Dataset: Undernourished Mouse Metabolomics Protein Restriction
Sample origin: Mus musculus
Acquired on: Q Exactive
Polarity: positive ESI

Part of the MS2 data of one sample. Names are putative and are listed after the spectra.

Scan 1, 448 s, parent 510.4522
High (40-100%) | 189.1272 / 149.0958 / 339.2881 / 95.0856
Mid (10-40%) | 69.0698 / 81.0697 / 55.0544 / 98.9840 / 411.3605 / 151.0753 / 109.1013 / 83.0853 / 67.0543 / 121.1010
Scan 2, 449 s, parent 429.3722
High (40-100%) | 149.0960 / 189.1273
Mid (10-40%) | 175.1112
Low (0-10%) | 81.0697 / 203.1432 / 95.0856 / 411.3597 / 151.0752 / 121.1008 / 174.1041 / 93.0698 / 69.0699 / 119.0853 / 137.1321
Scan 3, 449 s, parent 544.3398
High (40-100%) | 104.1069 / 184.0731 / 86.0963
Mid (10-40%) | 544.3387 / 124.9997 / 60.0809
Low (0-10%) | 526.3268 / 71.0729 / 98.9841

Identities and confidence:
1 (510.4522): The ion is best explained as C31H60NO4+.
Assigned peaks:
- 55.0544 = C4H7+
- 67.0543 = C5H7+
- 69.0698 = C5H9+
- 81.0697 = C6H9+
- 83.0853 = C6H11+
- 95.0856 = C7H11+
- 109.1013 = C8H13+
- 121.1010 = C9H13+
- 149.0958 = C10H13O+
- 151.0753 = C9H11O2+
- 189.1272 = C13H17O+
- 339.2881 = C21H39O3+
- 411.3605 = C29H47O+ (loss of C2H13NO3)
2 (429.3722): Composition C29H49O2+; not identified further. Likely class: Prenol lipids.
Assigned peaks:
- 69.0699 = C5H9+
- 81.0697 = C6H9+
- 93.0698 = C7H9+
- 95.0856 = C7H11+
- 119.0853 = C9H11+
- 121.1008 = C9H13+
- 149.0960 = C10H13O+
- 151.0752 = C9H11O2+
- 175.1112 = C12H15O+
- 189.1273 = C13H17O+
- 203.1432 = C14H19O+
3 (544.3398): lysophosphatidylcholine; LPC 20:4; C28H50NO7P; [M+H]+. Double-bond position and branching are not determined.
Assigned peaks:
- 60.0809 = C3H10N+
- 86.0963 = C5H12N+
- 104.1069 = C5H14NO+
- 124.9997 = C2H6O4P+
- 184.0731 = C5H15NO4P+
- 526.3268 = C28H49NO6P+ (loss of H2O)
- 544.3387 = C28H51NO7P+ precursor
